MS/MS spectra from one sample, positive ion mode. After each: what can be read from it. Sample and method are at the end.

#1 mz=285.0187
92.047 (int. 25)
108.042 (int. 27) <C4H4N4+•>
120.053 (int. 4)
130.015 (int. 8)
156.009 (int. 100) <C4H4N4OS+•>
157.014 (int. 4)
207.112 (int. 2)
285.020 (int. 51) <precursor>
Call: Sulfachloropyridazine, C10H9ClN4O2S, [M+H]+, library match (level 2). SMILES n1nc(Cl)ccc1NS(=O)(=O)c1ccc(N)cc1. Class: Benzenoids / Benzene and substituted derivatives. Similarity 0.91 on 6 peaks. Retention 3.0 min.

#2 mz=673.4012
87.042 (int. 9)
89.063 (int. 4)
107.083 (int. 4)
133.084 (int. 14)
134.087 (int. 4)
161.107 (int. 3)
177.112 (int. 9)
188.075 (int. 3)
197.118 (int. 9) <C11H17O3+>
206.091 (int. 3)
215.126 (int. 100) <C11H19O4+>
216.129 (int. 14)
221.134 (int. 4)
241.142 (int. 5) <C13H21O4+>
259.154 (int. 12) <C13H23O5+>
260.153 (int. 4)
285.176 (int. 4)
303.179 (int. 13) <C15H27O6+>
347.210 (int. 7)
391.220 (int. 5)
392.232 (int. 5)
415.206 (int. 3)
479.285 (int. 5) <C23H43O10+>
492.147 (int. 3)
535.209 (int. 6)
567.348 (int. 5)
573.124 (int. 3)
574.356 (int. 5)
591.376 (int. 4)
601.348 (int. 4)
635.229 (int. 3)
652.107 (int. 3)
655.389 (int. 20) <C31H59O14+ (H2O lost)>
656.394 (int. 6)
657.397 (int. 4)
673.405 (int. 19) <precursor>
Call: Likely formula C31H60O15 ([M+H]+, ion C31H61O15+). Retention 4.1 min.
Ranked candidates for C31H60O15 [M+H]+: O=C(O)CCCCCCCC(=O)OCCOCCOCCOCCOCCOCCOCCOCCOCCOCCOCCO (in silico) (22%) | not listed (78%)

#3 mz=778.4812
89.040 (int. 2)
89.058 (int. 6)
125.094 (int. 3)
133.085 (int. 7)
177.111 (int. 2)
178.113 (int. 2)
197.118 (int. 4) <C11H17O3+>
199.115 (int. 2)
215.127 (int. 55) <C11H19O4+>
216.125 (int. 8)
217.135 (int. 3)
259.153 (int. 8) <C13H23O5+>
279.061 (int. 2)
285.163 (int. 2)
303.178 (int. 7) <C15H27O6+>
304.175 (int. 2)
347.199 (int. 3) <C24H27O2+>
363.167 (int. 2)
373.195 (int. 2)
374.713 (int. 2)
436.265 (int. 3)
479.295 (int. 2)
523.303 (int. 2)
609.252 (int. 2)
679.464 (int. 2)
682.214 (int. 2)
685.212 (int. 2)
744.453 (int. 2)
761.457 (int. 2)
761.510 (int. 2)
762.453 (int. 3)
775.505 (int. 2)
775.667 (int. 2)
776.484 (int. 2)
776.971 (int. 2)
778.479 (int. 100) <precursor>
Call: Likely formula C35H68O17 ([M+NH4]+, ion C35H72NO17+). Retention 4.2 min.
Ranked candidates for C35H68O17 [M+NH4]+: O=C(O)CCCCCCCC(=O)OCCOCCOCCOCCOCCOCCOCCOCCOCCOCCOCCOCCOCCO (in silico) (20%) | not listed (80%)

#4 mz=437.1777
84.001 (int. 2)
119.082 (int. 5)
133.063 (int. 5) <C7H10NaO+>
133.098 (int. 5)
134.088 (int. 3)
157.091 (int. 2)
160.087 (int. 2)
175.110 (int. 21) <C10H16NaO+>
176.109 (int. 3)
177.123 (int. 3)
193.120 (int. 2) <C10H18NaO2+>
235.130 (int. 34) <C12H20NaO3+>
236.132 (int. 6)
243.152 (int. 4)
270.261 (int. 3)
285.160 (int. 3)
295.160 (int. 2)
304.996 (int. 2)
317.127 (int. 9)
331.229 (int. 2)
352.194 (int. 3)
361.206 (int. 4)
363.067 (int. 2)
371.122 (int. 2)
374.209 (int. 3)
375.225 (int. 3)
377.158 (int. 37)
378.163 (int. 10)
379.161 (int. 6)
384.201 (int. 3)
401.222 (int. 3)
406.040 (int. 5)
419.268 (int. 2)
420.258 (int. 2)
433.029 (int. 2)
437.178 (int. 100) <precursor>
Call: Composition C20H30NaO9+; not identified further. Retention 4.4 min.

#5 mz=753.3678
107.079 (int. 6)
117.065 (int. 10) <C4H9N2O2+>
129.071 (int. 12) <C7H10FO+>
133.081 (int. 9)
133.100 (int. 8)
145.101 (int. 14) <C11H13+>
157.098 (int. 9) <C7H13N2O2+>
159.117 (int. 11)
169.101 (int. 9)
185.130 (int. 11)
253.191 (int. 15)
313.213 (int. 27)
395.218 (int. 7)
453.270 (int. 7)
455.244 (int. 11)
513.287 (int. 14)
514.285 (int. 7)
573.294 (int. 22)
574.291 (int. 6)
575.295 (int. 10)
633.325 (int. 15)
634.322 (int. 8)
635.299 (int. 22)
636.297 (int. 8) <C37H39FN5O4+>
673.351 (int. 7)
693.345 (int. 35) <C39H43F2N8O2+ (C2H4O2 lost)>
694.357 (int. 8)
695.323 (int. 30) <C38H41F2N8O3+ (C3H6O lost)>
696.344 (int. 11) <C39H44F2N7O3+ (C2H3NO lost)>
749.467 (int. 13)
749.733 (int. 7)
749.936 (int. 8)
750.359 (int. 10)
751.398 (int. 24)
751.486 (int. 9)
753.372 (int. 100) <precursor>
Call: Level 4: C41H46F2N8O4 | [M+H]+. Retention 5.8 min.

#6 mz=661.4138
221.136 (int. 1)
255.229 (int. 3)
256.238 (int. 2)
257.237 (int. 1)
331.160 (int. 1) <C12H27O10+>
363.169 (int. 1)
393.208 (int. 1) <C16H34NaO9+>
407.190 (int. 3)
433.206 (int. 1) <C18H34NaO10+>
451.207 (int. 2)
603.407 (int. 5)
604.415 (int. 2)
605.400 (int. 1)
658.463 (int. 2)
659.464 (int. 1)
661.414 (int. 100) <precursor>
Call: Likely formula C32H62O12 ([M+Na]+, ion C32H62NaO12+). Likely class: Carboxylic acids and derivatives. Retention 6.9 min.
Ranked candidates for C32H62O12 [M+Na]+: CCCCCCCCCCCCCC(=O)OCCOCCOCCOCCOCCOCCOCCOCCOCC(=O)O (in silico) (23%) | not listed (77%)

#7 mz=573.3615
95.083 (int. 1)
133.081 (int. 1)
255.230 (int. 2) <C16H31O2+>
256.229 (int. 1)
257.236 (int. 1)
287.143 (int. 1)
305.158 (int. 1)
319.137 (int. 1)
331.257 (int. 1)
345.148 (int. 1)
363.164 (int. 3) <C16H27O9+>
364.167 (int. 1)
515.355 (int. 3)
516.355 (int. 2)
529.333 (int. 1)
570.401 (int. 1)
570.467 (int. 1)
573.361 (int. 100) <precursor>
Call: Likely formula C28H54O10 ([M+Na]+, ion C28H54NaO10+). Retention 7.0 min.
Ranked candidates for C28H54O10 [M+Na]+: CCCCCCCCCCCCCC(=O)OCCOCCOCCOCCOCCOCCOCC(=O)O (in silico) (22%) | not listed (78%)

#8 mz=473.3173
83.085 (int. 2)
89.058 (int. 2)
97.090 (int. 2)
111.117 (int. 2)
137.129 (int. 2)
147.120 (int. 2)
173.010 (int. 2)
173.033 (int. 9)
230.090 (int. 2)
240.832 (int. 2)
249.065 (int. 38)
249.300 (int. 2)
250.074 (int. 4)
292.301 (int. 2)
305.127 (int. 36) <C17H22O3P+>
306.132 (int. 4)
307.106 (int. 2)
311.289 (int. 5)
316.810 (int. 2)
342.299 (int. 3)
351.316 (int. 3)
360.132 (int. 3)
361.191 (int. 89) <C21H30O3P+>
362.148 (int. 2)
362.196 (int. 20)
363.202 (int. 3)
411.360 (int. 3)
417.131 (int. 4)
417.189 (int. 2)
417.256 (int. 79) <C25H38O3P+ (C4H8 lost)>
417.477 (int. 3)
418.258 (int. 15)
419.256 (int. 4)
431.366 (int. 2)
471.328 (int. 13)
473.317 (int. 100) <precursor>
Call: Likely formula C29H45O3P ([M+H]+, ion C29H46O3P+). Likely class: Benzene and substituted derivatives. Retention 8.4 min.
Ranked candidates for C29H45O3P [M+H]+: CC(C)(C)c1ccc(OP(C)(=O)Oc2ccc(C(C)(C)C)cc2C(C)(C)C)c(C(C)(C)C)c1 (25%) | bis(2,4-ditert-butylphenyl) methyl phosphite, COP(Oc1ccc(C(C)(C)C)cc1C(C)(C)C)Oc1ccc(C(C)(C)C)cc1C(C)(C)C (14%) | Cc1cc(C(C)(C)C)c(OP(O)Oc2ccc(C(C)(C)C)cc2C(C)(C)C)c(C(C)(C)C)c1 (11%) | not listed (50%)

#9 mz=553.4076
117.091 (int. 3) <C6H13O2+>
175.132 (int. 1) <C9H19O3+>
186.122 (int. 1)
215.145 (int. 1)
227.199 (int. 1) <C14H27O2+>
233.170 (int. 1)
551.364 (int. 1)
553.408 (int. 100) <precursor>
Call: Composition C30H58NaO7+; not identified further. This ion alone may not settle the call. Retention 8.8 min.

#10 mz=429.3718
92.054 (int. 2)
98.985 (int. 2)
123.078 (int. 2)
131.084 (int. 2)
133.064 (int. 2) <C9H9O+>
135.116 (int. 2) <C10H15+>
137.094 (int. 6)
138.105 (int. 3)
149.096 (int. 6) <C10H13O+>
161.090 (int. 4)
163.068 (int. 2)
163.109 (int. 8)
165.090 (int. 41) <C10H13O2+>
165.155 (int. 2)
166.091 (int. 6)
175.117 (int. 5)
177.090 (int. 6) <C11H13O2+>
177.117 (int. 2)
178.089 (int. 3)
191.105 (int. 4)
193.122 (int. 3) <C12H17O2+>
201.123 (int. 3)
205.130 (int. 2)
215.183 (int. 2)
218.120 (int. 2)
219.136 (int. 3) <C14H19O2+>
229.156 (int. 3)
247.166 (int. 3)
275.201 (int. 4) <C18H27O2+>
303.230 (int. 3) <C20H31O2+>
317.251 (int. 3)
373.323 (int. 3)
374.310 (int. 3)
415.364 (int. 4)
427.296 (int. 7)
429.371 (int. 100) <precursor>
Call: Composition C29H49O2+; not identified further. Retention 9.1 min.

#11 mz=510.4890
95.074 (int. 5)
98.983 (int. 9)
117.075 (int. 6)
123.089 (int. 7)
166.043 (int. 5)
168.036 (int. 7)
176.099 (int. 7)
196.140 (int. 6)
216.179 (int. 9)
224.236 (int. 10) <C15H30N+>
227.199 (int. 6) <C14H27O2+>
236.238 (int. 57)
237.233 (int. 20)
238.242 (int. 6)
252.266 (int. 10)
253.273 (int. 15)
254.248 (int. 16) <C16H32NO+>
255.261 (int. 9)
256.261 (int. 10)
264.267 (int. 50) <C18H34N+>
265.269 (int. 8)
276.023 (int. 7)
282.276 (int. 7)
283.283 (int. 16)
293.306 (int. 5)
474.449 (int. 5)
475.481 (int. 9)
492.479 (int. 100) <C32H62NO2+ (H2O lost)>
493.432 (int. 5)
493.487 (int. 15)
494.470 (int. 6)
494.510 (int. 5)
507.370 (int. 6)
508.335 (int. 9)
508.581 (int. 15)
508.693 (int. 8)
Call: Level 3: Cer 32:1;O2 | C32H63NO3 | [M+H]+. Retention 9.3 min.

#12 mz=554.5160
79.051 (int. 4)
89.052 (int. 4)
123.049 (int. 4)
149.131 (int. 4)
161.128 (int. 4)
179.136 (int. 4)
250.252 (int. 5) <C17H32N+>
251.247 (int. 3)
252.266 (int. 12)
264.267 (int. 100) <C18H34N+>
265.272 (int. 18)
282.279 (int. 13) <C18H36NO+>
283.250 (int. 4)
284.298 (int. 4)
312.249 (int. 12)
386.229 (int. 4)
435.421 (int. 5) <C29H55O2+>
440.058 (int. 3)
471.082 (int. 4)
477.370 (int. 4)
491.004 (int. 4)
506.490 (int. 10) <C33H64NO2+ (CH4O2 lost)>
509.239 (int. 4)
518.494 (int. 24) <C34H64NO2+ (2 H2O lost)>
519.489 (int. 4)
534.488 (int. 4)
536.505 (int. 58) <C34H66NO3+ (H2O lost)>
537.508 (int. 34)
538.508 (int. 9)
539.514 (int. 4)
550.877 (int. 6)
551.381 (int. 4)
551.499 (int. 6)
551.563 (int. 4)
551.634 (int. 8)
552.421 (int. 4)
Call: Likely formula C34H67NO4 ([M+H]+, ion C34H68NO4+). Likely class: Organooxygen compounds. Retention 9.5 min.

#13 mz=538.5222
95.087 (int. 4)
101.068 (int. 13)
102.065 (int. 4)
119.082 (int. 4)
148.988 (int. 3)
162.907 (int. 4)
205.080 (int. 3)
227.045 (int. 3)
237.242 (int. 3)
252.267 (int. 19) <C17H34N+>
264.267 (int. 70) <C18H34N+>
265.271 (int. 20)
266.282 (int. 4)
268.267 (int. 3)
271.116 (int. 4)
282.276 (int. 18)
283.273 (int. 6)
297.180 (int. 3)
326.917 (int. 4)
327.868 (int. 4)
371.162 (int. 5)
477.242 (int. 3)
479.328 (int. 18)
480.328 (int. 3)
481.318 (int. 3)
501.260 (int. 3)
502.501 (int. 11)
503.502 (int. 4)
515.017 (int. 4)
517.274 (int. 5)
519.920 (int. 6)
520.507 (int. 100) <C34H66NO2+ (H2O lost)>
521.517 (int. 26)
522.537 (int. 3)
535.390 (int. 4)
538.526 (int. 6)
Call: Cer 18:1;O2/16:0, C34H67NO3, [M+H]+; ceramide by its class-specific fragments. Double-bond positions are not determined. Retention 9.9 min.

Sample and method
Species: Homo sapiens
Instrument: maXis
Preparation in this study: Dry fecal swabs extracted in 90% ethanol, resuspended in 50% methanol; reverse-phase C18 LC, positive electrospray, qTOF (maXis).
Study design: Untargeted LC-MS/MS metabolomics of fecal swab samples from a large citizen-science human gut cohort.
Clinical group: unhealthy (not otherwise specified)
Material: feces
Extract: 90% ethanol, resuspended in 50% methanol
Dataset: AmericanGut3K dataset
Keywords: Fecal
